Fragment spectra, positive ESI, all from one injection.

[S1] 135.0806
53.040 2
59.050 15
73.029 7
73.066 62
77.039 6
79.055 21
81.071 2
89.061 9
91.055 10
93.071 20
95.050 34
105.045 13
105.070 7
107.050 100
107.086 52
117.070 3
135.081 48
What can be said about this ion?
Composition C9H11O+; not identified further. RT = 890 s.
Assigned peaks: 59.050: C3H7O+ loss of C6H4; 77.039: C6H5+ loss of C3H6O; 79.055: C6H7+ loss of C3H4O; 91.055: C7H7+ loss of C2H4O; 93.071: C7H9+ loss of C2H2O; 95.050: C6H7O+ loss of C3H4; 105.070: C8H9+ loss of CH2O; 107.050: C7H7O+ loss of C2H4; 107.086: C8H11+ loss of CO; 135.081: C9H11O+ (precursor)

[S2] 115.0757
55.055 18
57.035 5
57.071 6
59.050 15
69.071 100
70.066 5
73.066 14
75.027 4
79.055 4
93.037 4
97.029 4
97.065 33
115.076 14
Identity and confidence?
Composition C6H11O2+; not identified further. RT = 897 s.
Assigned peaks: 55.055: C4H7+ loss of C2H4O2; 57.035: C3H5O+ loss of C3H6O; 57.071: C4H9+ loss of C2H2O2; 59.050: C3H7O+ loss of C3H4O; 69.071: C5H9+ loss of CH2O2; 73.066: C4H9O+ loss of C2H2O; 97.065: C6H9O+ loss of H2O; 115.076: C6H11O2+ (precursor)

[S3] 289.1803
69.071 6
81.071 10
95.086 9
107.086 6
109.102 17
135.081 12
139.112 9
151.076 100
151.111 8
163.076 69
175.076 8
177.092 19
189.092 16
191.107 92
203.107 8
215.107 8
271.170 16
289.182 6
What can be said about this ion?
Composition C18H25O3+; not identified further. RT = 887 s.
Assigned peaks: 69.071: C5H9+; 81.071: C6H9+; 95.086: C7H11+; 107.086: C8H11+; 109.102: C8H13+; 135.081: C9H11O+; 139.112: C9H15O+; 151.076: C9H11O2+; 151.111: C10H15O+; 163.076: C10H11O2+; 175.076: C11H11O2+; 177.092: C11H13O2+; 189.092: C12H13O2+; 191.107: C12H15O2+ loss of C6H10O; 203.107: C13H15O2+ loss of C5H10O; 215.107: C14H15O2+ loss of C4H10O; 271.170: C18H23O2+ loss of H2O; 289.182: C18H25O3+ (precursor)

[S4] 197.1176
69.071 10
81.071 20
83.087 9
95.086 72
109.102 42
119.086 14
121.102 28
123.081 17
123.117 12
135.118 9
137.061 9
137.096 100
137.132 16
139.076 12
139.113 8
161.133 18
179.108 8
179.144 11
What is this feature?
Composition C11H17O3+; not identified further. RT = 897 s.
Assigned peaks: 69.071: C5H9+; 81.071: C6H9+; 83.087: C6H11+; 95.086: C7H11+; 109.102: C8H13+ loss of C3H4O3; 119.086: C9H11+ loss of C2H6O3; 121.102: C9H13+ loss of C2H4O3; 123.081: C8H11O+ loss of C3H6O2; 123.117: C9H15+ loss of C2H2O3; 135.118: C10H15+ loss of CH2O3; 137.061: C8H9O2+ loss of C3H8O; 137.096: C9H13O+ loss of C2H4O2; 139.076: C8H11O2+ loss of C3H6O; 139.113: C9H15O+ loss of C2H2O2; 179.108: C11H15O2+ loss of H2O

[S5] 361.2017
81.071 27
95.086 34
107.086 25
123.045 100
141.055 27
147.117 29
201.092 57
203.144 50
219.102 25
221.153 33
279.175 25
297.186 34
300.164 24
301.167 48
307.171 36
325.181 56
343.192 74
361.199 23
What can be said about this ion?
Composition C21H29O5+; not identified further. RT = 888 s.
Assigned peaks: 81.071: C6H9+; 95.086: C7H11+; 107.086: C8H11+; 123.045: C7H7O2+; 141.055: C7H9O3+; 147.117: C11H15+; 201.092: C13H13O2+; 203.144: C14H19O+; 219.102: C13H15O3+; 279.175: C20H23O+ loss of CH6O4; 297.186: C20H25O2+ loss of CH2O2 + H2O; 307.171: C21H23O2+ loss of 3 H2O; 325.181: C21H25O3+ loss of 2 H2O; 343.192: C21H27O4+ loss of H2O; 361.199: C21H29O5+ (precursor)

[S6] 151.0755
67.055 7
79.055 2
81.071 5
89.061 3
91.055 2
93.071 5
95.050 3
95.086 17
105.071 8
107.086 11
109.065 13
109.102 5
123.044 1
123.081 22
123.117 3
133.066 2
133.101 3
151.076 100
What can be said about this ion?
Composition C9H11O2+; not identified further. RT = 887 s.
Assigned peaks: 67.055: C5H7+ loss of C4H4O2; 79.055: C6H7+ loss of C3H4O2; 81.071: C6H9+ loss of C3H2O2; 91.055: C7H7+ loss of C2H4O2; 93.071: C7H9+ loss of C2H2O2; 95.050: C6H7O+ loss of C3H4O; 95.086: C7H11+ loss of C2O2; 105.071: C8H9+ loss of CH2O2; 107.086: C8H11+ loss of CO2; 109.065: C7H9O+ loss of C2H2O; 123.044: C7H7O2+ loss of C2H4; 123.081: C8H11O+ loss of CO; 133.066: C9H9O+ loss of H2O; 151.076: C9H11O2+ (precursor)

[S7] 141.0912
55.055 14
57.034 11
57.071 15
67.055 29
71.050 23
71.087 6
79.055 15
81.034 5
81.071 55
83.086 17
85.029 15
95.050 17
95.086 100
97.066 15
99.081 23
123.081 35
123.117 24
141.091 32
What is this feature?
Ion C8H13O2+, likely [M+H]+ of C8H12O2; structure open. RT = 888 s.
Assigned peaks: 55.055: C4H7+ loss of C4H6O2; 57.034: C3H5O+ loss of C5H8O; 57.071: C4H9+ loss of C4H4O2; 67.055: C5H7+ loss of C3H6O2; 71.050: C4H7O+ loss of C4H6O; 71.087: C5H11+ loss of C3H2O2; 79.055: C6H7+ loss of C2H6O2; 81.034: C5H5O+ loss of C3H8O; 81.071: C6H9+ loss of C2H4O2; 83.086: C6H11+ loss of C2H2O2; 85.029: C4H5O2+ loss of C4H8; 95.050: C6H7O+ loss of C2H6O; 95.086: C7H11+ loss of CH2O2; 97.066: C6H9O+ loss of C2H4O; 99.081: C6H11O+ loss of C2H2O; 123.081: C8H11O+ loss of H2O; 141.091: C8H13O2+ (precursor)

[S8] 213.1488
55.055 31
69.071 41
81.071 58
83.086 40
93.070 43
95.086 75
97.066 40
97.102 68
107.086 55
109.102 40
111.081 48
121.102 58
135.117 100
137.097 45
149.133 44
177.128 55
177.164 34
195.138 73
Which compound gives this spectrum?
Composition C12H21O3+; not identified further. RT = 895 s.
Assigned peaks: 55.055: C4H7+; 69.071: C5H9+; 81.071: C6H9+; 83.086: C6H11+; 93.070: C7H9+; 95.086: C7H11+; 97.066: C6H9O+; 97.102: C7H13+; 107.086: C8H11+; 109.102: C8H13+; 111.081: C7H11O+; 121.102: C9H13+ loss of C3H8O3; 135.117: C10H15+ loss of C2H6O3; 137.097: C9H13O+ loss of C3H8O2; 149.133: C11H17+ loss of CH2O2 + H2O; 177.128: C12H17O+ loss of 2 H2O; 195.138: C12H19O2+ loss of H2O

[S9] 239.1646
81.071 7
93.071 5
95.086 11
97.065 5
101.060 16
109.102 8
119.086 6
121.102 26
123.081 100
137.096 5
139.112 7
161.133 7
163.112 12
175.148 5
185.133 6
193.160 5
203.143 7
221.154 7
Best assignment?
Ion C14H23O3+, likely [M+H]+ of C14H22O3; structure open. RT = 887 s.
Assigned peaks: 81.071: C6H9+; 93.071: C7H9+; 95.086: C7H11+; 97.065: C6H9O+; 101.060: C5H9O2+; 109.102: C8H13+; 119.086: C9H11+; 121.102: C9H13+; 123.081: C8H11O+; 137.096: C9H13O+; 139.112: C9H15O+; 161.133: C12H17+ loss of C2H6O3; 163.112: C11H15O+ loss of C3H8O2; 175.148: C13H19+ loss of CH2O2 + H2O; 185.133: C14H17+ loss of 3 H2O; 193.160: C13H21O+ loss of CH2O2; 203.143: C14H19O+ loss of 2 H2O; 221.154: C14H21O2+ loss of H2O

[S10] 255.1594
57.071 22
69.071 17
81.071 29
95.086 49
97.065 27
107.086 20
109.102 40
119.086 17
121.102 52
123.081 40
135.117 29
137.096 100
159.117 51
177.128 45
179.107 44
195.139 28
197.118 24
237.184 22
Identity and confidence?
Composition C14H23O4+; not identified further. RT = 892 s.
Assigned peaks: 57.071: C4H9+; 69.071: C5H9+; 81.071: C6H9+; 95.086: C7H11+; 97.065: C6H9O+; 107.086: C8H11+; 109.102: C8H13+; 119.086: C9H11+; 121.102: C9H13+; 123.081: C8H11O+; 135.117: C10H15+; 137.096: C9H13O+; 159.117: C12H15+ loss of C2H8O4; 177.128: C12H17O+ loss of C2H6O3; 179.107: C11H15O2+ loss of C3H8O2; 195.139: C12H19O2+ loss of C2H4O2; 197.118: C11H17O3+ loss of C3H6O

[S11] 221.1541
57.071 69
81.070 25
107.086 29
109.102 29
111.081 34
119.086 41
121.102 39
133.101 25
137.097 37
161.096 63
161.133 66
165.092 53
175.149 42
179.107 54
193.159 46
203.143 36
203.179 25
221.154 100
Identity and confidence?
Composition C14H21O2+; not identified further. RT = 894 s.
Assigned peaks: 57.071: C4H9+; 81.070: C6H9+; 107.086: C8H11+; 109.102: C8H13+; 111.081: C7H11O+; 119.086: C9H11+; 121.102: C9H13+; 133.101: C10H13+ loss of C4H8O2; 137.097: C9H13O+ loss of C5H8O; 161.096: C11H13O+ loss of C3H8O; 161.133: C12H17+ loss of C2H4O2; 165.092: C10H13O2+ loss of C4H8; 175.149: C13H19+ loss of CH2O2; 179.107: C11H15O2+ loss of C3H6; 193.159: C13H21O+ loss of CO; 203.143: C14H19O+ loss of H2O; 221.154: C14H21O2+ (precursor)

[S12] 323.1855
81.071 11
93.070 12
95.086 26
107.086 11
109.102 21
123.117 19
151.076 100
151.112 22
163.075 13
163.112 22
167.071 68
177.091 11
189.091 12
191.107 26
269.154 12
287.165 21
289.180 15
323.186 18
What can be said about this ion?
Composition C18H27O5+; not identified further. RT = 890 s.
Assigned peaks: 81.071: C6H9+; 93.070: C7H9+; 95.086: C7H11+; 107.086: C8H11+; 109.102: C8H13+; 123.117: C9H15+; 151.076: C9H11O2+; 151.112: C10H15O+; 163.075: C10H11O2+; 163.112: C11H15O+; 167.071: C9H11O3+; 177.091: C11H13O2+; 189.091: C12H13O2+; 191.107: C12H15O2+; 269.154: C18H21O2+ loss of 3 H2O; 287.165: C18H23O3+ loss of 2 H2O; 323.186: C18H27O5+ (precursor)

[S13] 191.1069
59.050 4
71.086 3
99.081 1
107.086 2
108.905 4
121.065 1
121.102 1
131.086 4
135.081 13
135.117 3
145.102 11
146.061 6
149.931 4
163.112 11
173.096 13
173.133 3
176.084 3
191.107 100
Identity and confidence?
Composition C12H15O2+; not identified further. RT = 889 s.
Assigned peaks: 59.050: C3H7O+; 71.086: C5H11+; 99.081: C6H11O+ loss of C6H4O; 107.086: C8H11+ loss of C4H4O2; 121.065: C8H9O+ loss of C4H6O; 121.102: C9H13+ loss of C3H2O2; 131.086: C10H11+ loss of C2H4O2; 135.081: C9H11O+ loss of C3H4O; 135.117: C10H15+ loss of C2O2; 145.102: C11H13+ loss of CH2O2; 163.112: C11H15O+ loss of CO; 173.096: C12H13O+ loss of H2O; 176.084: C11H12O2+•; 191.107: C12H15O2+ (precursor)

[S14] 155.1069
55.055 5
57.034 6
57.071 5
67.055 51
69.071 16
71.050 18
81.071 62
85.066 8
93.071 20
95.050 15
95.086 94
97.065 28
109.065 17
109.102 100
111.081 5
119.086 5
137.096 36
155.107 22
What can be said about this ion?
Composition C9H15O2+; not identified further. RT = 899 s.
Assigned peaks: 55.055: C4H7+; 57.034: C3H5O+ loss of C6H10O; 57.071: C4H9+ loss of C5H6O2; 67.055: C5H7+ loss of C4H8O2; 69.071: C5H9+ loss of C4H6O2; 71.050: C4H7O+ loss of C5H8O; 81.071: C6H9+ loss of C3H6O2; 85.066: C5H9O+ loss of C4H6O; 93.071: C7H9+ loss of C2H6O2; 95.050: C6H7O+ loss of C3H8O; 95.086: C7H11+ loss of C2H4O2; 97.065: C6H9O+ loss of C3H6O; 109.065: C7H9O+ loss of C2H6O; 109.102: C8H13+ loss of CH2O2; 111.081: C7H11O+ loss of C2H4O; 119.086: C9H11+ loss of 2 H2O; 137.096: C9H13O+ loss of H2O; 155.107: C9H15O2+ (precursor)

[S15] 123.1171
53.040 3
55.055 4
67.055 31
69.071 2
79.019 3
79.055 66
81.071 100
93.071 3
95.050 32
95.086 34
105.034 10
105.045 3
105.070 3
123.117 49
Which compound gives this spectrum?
Composition C9H15+; not identified further. RT = 887 s.
Assigned peaks: 67.055: C5H7+ loss of C4H8; 79.055: C6H7+ loss of C3H8; 81.071: C6H9+ loss of C3H6; 95.086: C7H11+ loss of C2H4; 123.117: C9H15+ (precursor)

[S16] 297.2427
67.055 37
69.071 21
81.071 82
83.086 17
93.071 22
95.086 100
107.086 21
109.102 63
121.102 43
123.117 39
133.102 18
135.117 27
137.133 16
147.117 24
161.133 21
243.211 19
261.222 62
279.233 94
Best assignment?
Composition C18H33O3+; not identified further. Possibly formed in the source. RT = 890 s.
Assigned peaks: 67.055: C5H7+; 69.071: C5H9+; 81.071: C6H9+; 83.086: C6H11+; 93.071: C7H9+; 95.086: C7H11+; 107.086: C8H11+; 109.102: C8H13+; 121.102: C9H13+; 123.117: C9H15+; 133.102: C10H13+; 135.117: C10H15+; 137.133: C10H17+; 147.117: C11H15+; 161.133: C12H17+; 243.211: C18H27+ loss of 3 H2O; 261.222: C18H29O+ loss of 2 H2O; 279.233: C18H31O2+ loss of H2O

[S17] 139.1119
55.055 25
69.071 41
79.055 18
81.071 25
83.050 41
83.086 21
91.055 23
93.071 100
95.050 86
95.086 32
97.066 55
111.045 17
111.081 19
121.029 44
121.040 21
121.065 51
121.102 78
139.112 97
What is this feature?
Composition C9H15O+; not identified further. RT = 889 s.
Assigned peaks: 55.055: C4H7+ loss of C5H8O; 69.071: C5H9+ loss of C4H6O; 79.055: C6H7+ loss of C3H8O; 81.071: C6H9+ loss of C3H6O; 83.050: C5H7O+ loss of C4H8; 83.086: C6H11+ loss of C3H4O; 91.055: C7H7+ loss of C2H8O; 93.071: C7H9+ loss of C2H6O; 95.050: C6H7O+ loss of C3H8; 95.086: C7H11+ loss of C2H4O; 97.066: C6H9O+ loss of C3H6; 111.081: C7H11O+ loss of C2H4; 121.102: C9H13+ loss of H2O; 139.112: C9H15O+ (precursor)

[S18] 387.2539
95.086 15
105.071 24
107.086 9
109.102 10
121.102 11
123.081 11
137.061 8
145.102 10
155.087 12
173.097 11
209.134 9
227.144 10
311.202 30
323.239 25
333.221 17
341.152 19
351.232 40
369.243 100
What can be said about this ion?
Ion C24H35O4+, likely [M+H]+ of C24H34O4; structure open. RT = 898 s.
Assigned peaks: 95.086: C7H11+; 105.071: C8H9+; 107.086: C8H11+; 109.102: C8H13+; 121.102: C9H13+; 123.081: C8H11O+; 137.061: C8H9O2+; 145.102: C11H13+; 155.087: C12H11+; 173.097: C12H13O+; 209.134: C16H17+; 227.144: C16H19O+; 311.202: C21H27O2+ loss of C3H8O2; 323.239: C23H31O+ loss of CH2O2 + H2O; 333.221: C24H29O+ loss of 3 H2O; 351.232: C24H31O2+ loss of 2 H2O; 369.243: C24H33O3+ loss of H2O
Candidates for C24H34O4 [M+H]+, with the chance of each: 3,12-Dioxochol-4-en-24-oic Acid, CC(CCC(=O)O)C1CCC2C3CCC4=CC(=O)CCC4(C)C3CC(=O)C12C, p=43%; 7,12-Dioxochol-5-en-24-oic Acid, CC(CCC(=O)O)C1CCC2C3C(=O)C=C4CCCCC4(C)C3CC(=O)C12C, p=3%; none of these, p=54%

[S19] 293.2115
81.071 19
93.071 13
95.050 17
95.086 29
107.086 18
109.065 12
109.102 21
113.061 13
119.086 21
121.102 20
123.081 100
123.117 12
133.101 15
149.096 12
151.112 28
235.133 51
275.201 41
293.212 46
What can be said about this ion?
Composition C18H29O3+; not identified further. RT = 899 s.
Assigned peaks: 81.071: C6H9+; 93.071: C7H9+; 95.050: C6H7O+; 95.086: C7H11+; 107.086: C8H11+; 109.065: C7H9O+; 109.102: C8H13+; 113.061: C6H9O2+; 119.086: C9H11+; 121.102: C9H13+; 123.081: C8H11O+; 123.117: C9H15+; 133.101: C10H13+; 149.096: C10H13O+; 151.112: C10H15O+; 235.133: C14H19O3+ loss of C4H10; 275.201: C18H27O2+ loss of H2O; 293.212: C18H29O3+ (precursor)

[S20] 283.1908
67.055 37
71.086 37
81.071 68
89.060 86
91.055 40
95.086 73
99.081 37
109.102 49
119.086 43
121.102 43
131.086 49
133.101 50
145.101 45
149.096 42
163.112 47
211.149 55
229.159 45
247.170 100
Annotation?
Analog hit: FA 18:2;O3 | [M+H-H2O]+ | delta -28.0313 | -C2H4. (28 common, 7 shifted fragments) That gives C16H27O4+. The link is tentative. RT = 897 s.
Assigned peaks: 67.055: C5H7+; 81.071: C6H9+; 91.055: C7H7+; 95.086: C7H11+; 109.102: C8H13+; 119.086: C9H11+; 121.102: C9H13+; 131.086: C10H11+; 133.101: C10H13+; 145.101: C11H13+; 149.096: C10H13O+; 163.112: C11H15O+; 211.149: C16H19+ loss of H8O4; 229.159: C16H21O+ loss of 3 H2O; 247.170: C16H23O2+ loss of 2 H2O

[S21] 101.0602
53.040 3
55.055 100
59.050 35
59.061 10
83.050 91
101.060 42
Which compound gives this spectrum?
Ion C5H9O2+, likely [M+H]+ of C5H8O2; structure open. RT = 892 s.
Assigned peaks: 55.055: C4H7+ loss of CH2O2; 59.050: C3H7O+ loss of C2H2O; 83.050: C5H7O+ loss of H2O; 101.060: C5H9O2+ (precursor)
Candidates for C5H8O2 [M+H]+, with the chance of each: 5-valerolactone, O=C1CCCCO1, p=47%; pent-2-enoic acid, CCC=CC(=O)O, p=9%; 4-ethyloxetan-2-one, CCC1CC(=O)O1, p=5%; none of these, p=39%

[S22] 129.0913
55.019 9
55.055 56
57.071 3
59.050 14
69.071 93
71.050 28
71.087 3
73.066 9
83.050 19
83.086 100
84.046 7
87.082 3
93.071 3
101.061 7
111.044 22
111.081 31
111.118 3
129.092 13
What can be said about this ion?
Ion C7H13O2+, likely [M+H]+ of C7H12O2; structure open. RT = 892 s.
Assigned peaks: 55.019: C3H3O+ loss of C4H10O; 55.055: C4H7+ loss of C3H6O2; 59.050: C3H7O+ loss of C4H6O; 69.071: C5H9+ loss of C2H4O2; 71.050: C4H7O+ loss of C3H6O; 73.066: C4H9O+ loss of C3H4O; 83.050: C5H7O+ loss of C2H6O; 83.086: C6H11+ loss of CH2O2; 101.061: C5H9O2+ loss of C2H4; 111.081: C7H11O+ loss of H2O; 129.092: C7H13O2+ (precursor)

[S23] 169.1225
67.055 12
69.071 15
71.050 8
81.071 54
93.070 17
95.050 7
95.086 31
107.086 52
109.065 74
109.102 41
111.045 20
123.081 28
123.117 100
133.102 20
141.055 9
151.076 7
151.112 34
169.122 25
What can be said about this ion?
Composition C10H17O2+; not identified further. RT = 891 s.
Assigned peaks: 67.055: C5H7+; 69.071: C5H9+; 71.050: C4H7O+ loss of C6H10O; 81.071: C6H9+ loss of C4H8O2; 93.070: C7H9+ loss of C3H8O2; 95.050: C6H7O+ loss of C4H10O; 95.086: C7H11+ loss of C3H6O2; 107.086: C8H11+ loss of C2H6O2; 109.065: C7H9O+ loss of C3H8O; 109.102: C8H13+ loss of C2H4O2; 111.045: C6H7O2+ loss of C4H10; 123.081: C8H11O+ loss of C2H6O; 123.117: C9H15+ loss of CH2O2; 133.102: C10H13+ loss of 2 H2O; 151.112: C10H15O+ loss of H2O; 169.122: C10H17O2+ (precursor)

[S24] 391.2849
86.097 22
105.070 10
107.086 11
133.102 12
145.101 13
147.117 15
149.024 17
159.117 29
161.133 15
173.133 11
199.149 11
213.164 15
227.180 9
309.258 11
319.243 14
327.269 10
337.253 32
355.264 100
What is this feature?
[M+H-H2O]+ of Muricholic acid (C24H40O5); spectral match. CC(CCC(=O)O)C1CCC2C3C(O)C(O)C4CC(O)CCC4(C)C3CCC12C Regioisomers cannot be ruled out by MS2. RT = 894 s.
Assigned peaks: 105.070: C8H9+; 107.086: C8H11+; 133.102: C10H13+; 145.101: C11H13+; 147.117: C11H15+; 159.117: C12H15+; 161.133: C12H17+; 173.133: C13H17+; 199.149: C15H19+; 213.164: C16H21+; 227.180: C17H23+; 309.258: C23H33+ loss of CH6O4; 319.243: C24H31+ loss of H8O4; 337.253: C24H33O+ loss of 3 H2O; 355.264: C24H35O2+ loss of 2 H2O

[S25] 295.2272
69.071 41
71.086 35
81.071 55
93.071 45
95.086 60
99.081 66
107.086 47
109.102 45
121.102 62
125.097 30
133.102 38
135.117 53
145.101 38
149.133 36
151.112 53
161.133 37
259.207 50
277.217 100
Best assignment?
Ion C18H31O3+, likely [M+H]+ of C18H30O3; structure open. RT = 893 s.
Assigned peaks: 69.071: C5H9+; 71.086: C5H11+; 81.071: C6H9+; 93.071: C7H9+; 95.086: C7H11+; 99.081: C6H11O+; 107.086: C8H11+; 109.102: C8H13+; 121.102: C9H13+; 125.097: C8H13O+; 133.102: C10H13+; 135.117: C10H15+; 145.101: C11H13+; 149.133: C11H17+; 151.112: C10H15O+; 161.133: C12H17+; 259.207: C18H27O+ loss of 2 H2O; 277.217: C18H29O2+ loss of H2O

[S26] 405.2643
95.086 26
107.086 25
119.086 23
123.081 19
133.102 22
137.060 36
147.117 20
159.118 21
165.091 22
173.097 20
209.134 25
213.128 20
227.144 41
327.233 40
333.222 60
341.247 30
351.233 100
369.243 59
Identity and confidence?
Level 3: related to the [M+H]+ ion of a known compound, CC(CCC(=O)O)C1CCC2C3C(=O)C(O)C4CC(O)CCC4(C)C3CCC12C, with -H2 (-2.0157 Da). 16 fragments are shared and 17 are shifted. So [M+H]+ of C24H36O5. Treat the relationship as a lead only. RT = 898 s.
Assigned peaks: 95.086: C7H11+; 107.086: C8H11+; 119.086: C9H11+; 123.081: C8H11O+; 133.102: C10H13+; 147.117: C11H15+; 159.118: C12H15+; 173.097: C12H13O+; 209.134: C16H17+; 213.128: C15H17O+; 227.144: C16H19O+; 333.222: C24H29O+ loss of H8O4; 341.247: C23H33O2+ loss of CH2O2 + H2O; 351.233: C24H31O2+ loss of 3 H2O; 369.243: C24H33O3+ loss of 2 H2O

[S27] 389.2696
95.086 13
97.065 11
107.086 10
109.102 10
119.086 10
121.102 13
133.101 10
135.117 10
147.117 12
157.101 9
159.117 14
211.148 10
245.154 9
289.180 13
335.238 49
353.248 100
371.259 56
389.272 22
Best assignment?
Composition C24H37O4+; not identified further. RT = 898 s.
Assigned peaks: 95.086: C7H11+; 97.065: C6H9O+; 107.086: C8H11+; 109.102: C8H13+; 119.086: C9H11+; 121.102: C9H13+; 133.101: C10H13+; 135.117: C10H15+; 147.117: C11H15+; 157.101: C12H13+; 159.117: C12H15+; 211.148: C16H19+; 245.154: C16H21O2+; 289.180: C18H25O3+; 335.238: C24H31O+ loss of 3 H2O; 353.248: C24H33O2+ loss of 2 H2O; 371.259: C24H35O3+ loss of H2O; 389.272: C24H37O4+ (precursor)
Candidates, with the chance of each: CC(CCC(=O)O)C1CCC2C3C(=O)C(O)C4CC(O)CCC4(C)C3CCC12C as [M+H-H2O]+, p=30%; 9(11),(5beta)-Cholenic acid-3alpha-ol-12-one, CC(CCC(=O)O)C1CCC2C3CCC4CC(O)CCC4(C)C3=CC(=O)C12C as [M+H]+, p=7%; 3beta-Hydroxy-11-oxo-5beta-chol-8-en-24-oic Acid, CC(CCC(=O)O)C1CCC2C3=C(C(=O)CC21C)C1(C)CCC(O)CC1CC3 as [M+H]+, p=5%; 3,6-Diketocholanic acid, CC(CCC(=O)O)C1CCC2C3CC(=O)C4CC(=O)CCC4(C)C3CCC12C as [M+H]+, p=4%; none of these, p=54%

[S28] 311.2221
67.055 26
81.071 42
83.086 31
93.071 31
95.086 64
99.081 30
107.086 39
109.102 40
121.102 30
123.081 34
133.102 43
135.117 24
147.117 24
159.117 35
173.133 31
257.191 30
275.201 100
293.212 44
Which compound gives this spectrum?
Composition C18H31O4+; not identified further. RT = 887 s.
Assigned peaks: 67.055: C5H7+; 81.071: C6H9+; 83.086: C6H11+; 93.071: C7H9+; 95.086: C7H11+; 99.081: C6H11O+; 107.086: C8H11+; 109.102: C8H13+; 121.102: C9H13+; 123.081: C8H11O+; 133.102: C10H13+; 135.117: C10H15+; 147.117: C11H15+; 159.117: C12H15+; 257.191: C18H25O+ loss of 3 H2O; 275.201: C18H27O2+ loss of 2 H2O; 293.212: C18H29O3+ loss of H2O

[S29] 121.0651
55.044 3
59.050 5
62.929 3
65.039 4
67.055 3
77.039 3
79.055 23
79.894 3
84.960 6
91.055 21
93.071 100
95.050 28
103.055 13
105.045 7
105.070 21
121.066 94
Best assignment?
Composition C8H9O+; not identified further. RT = 890 s.
Assigned peaks: 79.055: C6H7+ loss of C2H2O; 91.055: C7H7+ loss of CH2O; 93.071: C7H9+ loss of CO; 95.050: C6H7O+ loss of C2H2; 103.055: C8H7+ loss of H2O; 121.066: C8H9O+ (precursor)

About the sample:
Organism or sample type: Mus musculus
MS platform: Q-Exactive
Study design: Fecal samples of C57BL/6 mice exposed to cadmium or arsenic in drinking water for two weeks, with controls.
Run details: material: feces; time: 2 weeks exposure; strain: C57BL/6; method: nanoLC Q-Exactive positive DDA; medium: drinking water
Project: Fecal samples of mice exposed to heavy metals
